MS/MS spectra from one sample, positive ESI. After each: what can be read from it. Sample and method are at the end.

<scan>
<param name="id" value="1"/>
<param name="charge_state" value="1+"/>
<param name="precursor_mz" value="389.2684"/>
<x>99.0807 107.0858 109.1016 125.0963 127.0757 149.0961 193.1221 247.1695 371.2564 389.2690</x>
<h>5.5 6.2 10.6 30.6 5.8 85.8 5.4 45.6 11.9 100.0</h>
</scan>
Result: Ion formula probably C24H37O4+. Retention time: 11.1 min.
Peaks: 99.0807 = C6H11O+ | 107.0858 = C8H11+ | 109.1016 = C8H13+ | 125.0963 = C8H13O+ | 127.0757 = C7H11O2+ | 149.0961 = C10H13O+ | 193.1221 = C12H17O2+ | 247.1695 = C16H23O2+ | 389.2690 = C24H37O4+ precursor

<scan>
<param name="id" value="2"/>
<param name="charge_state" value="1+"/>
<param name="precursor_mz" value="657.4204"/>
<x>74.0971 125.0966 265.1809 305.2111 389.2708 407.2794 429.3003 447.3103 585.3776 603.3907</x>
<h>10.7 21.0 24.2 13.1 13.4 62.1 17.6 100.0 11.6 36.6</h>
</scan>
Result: C35H61O11+; most likely C35H60O11 as [M+H]+. No structure assigned. Retention time: 11.0 min.
Peaks: 125.0966 = C8H13O+ | 265.1809 = C16H25O3+ | 305.2111 = C19H29O3+ | 407.2794 = C24H39O5+ | 447.3103 = C27H43O5+ | 585.3776 = C35H53O7+ (H8O4 lost) | 603.3907 = C35H55O8+ (3 H2O lost)
Candidates for C35H60O11 [M+H]+, with the chance of each: 0.44 Monensin B, COC(C(C)C(=O)O)C(C)C1OC2(CCC(C)(C3CCC(C)(C4OC(C5OC(O)(CO)C(C)CC5C)CC4C)O3)O2)CC(O)C1C | 0.56 other

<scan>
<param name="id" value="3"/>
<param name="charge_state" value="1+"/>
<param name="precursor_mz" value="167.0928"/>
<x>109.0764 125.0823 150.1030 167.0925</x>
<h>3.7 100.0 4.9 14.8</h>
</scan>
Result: The ion is C7H11N4O+. Retention time: 11.2 min.
Peaks: 125.0823 = C5H9N4+ (C2H2O lost) | 167.0925 = C7H11N4O+ precursor

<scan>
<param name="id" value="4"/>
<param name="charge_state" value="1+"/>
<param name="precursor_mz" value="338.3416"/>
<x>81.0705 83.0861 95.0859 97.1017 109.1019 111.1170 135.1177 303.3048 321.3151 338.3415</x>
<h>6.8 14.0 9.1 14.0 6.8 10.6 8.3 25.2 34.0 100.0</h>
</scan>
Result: C22H44NO+; most likely C22H43NO as [M+H]+. No structure assigned. Retention time: 11.1 min.
Peaks: 81.0705 = C6H9+ | 83.0861 = C6H11+ | 95.0859 = C7H11+ | 97.1017 = C7H13+ | 109.1019 = C8H13+ | 111.1170 = C8H15+ | 135.1177 = C10H15+ | 303.3048 = C22H39+ (H2O + NH3 lost) | 321.3151 = C22H41O+ (NH3 lost) | 338.3415 = C22H44NO+ precursor

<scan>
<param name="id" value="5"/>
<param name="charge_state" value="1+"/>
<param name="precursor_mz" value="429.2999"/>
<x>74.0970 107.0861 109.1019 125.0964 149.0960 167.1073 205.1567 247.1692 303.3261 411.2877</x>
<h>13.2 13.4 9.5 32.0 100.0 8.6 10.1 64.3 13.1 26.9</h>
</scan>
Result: The ion is C27H41O4+. Retention time: 11.1 min.
Peaks: 107.0861 = C8H11+ | 109.1019 = C8H13+ | 125.0964 = C8H13O+ | 149.0960 = C10H13O+ | 167.1073 = C10H15O2+ | 247.1692 = C16H23O2+

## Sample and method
Mass spectrometer: Q Exactive HF
Preparation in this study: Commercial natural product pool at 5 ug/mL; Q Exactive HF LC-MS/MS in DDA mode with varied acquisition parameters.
Sample metadata: method: DDA, NCE 20; material: commercial natural products pool; dose: 5 ug/mL
Title: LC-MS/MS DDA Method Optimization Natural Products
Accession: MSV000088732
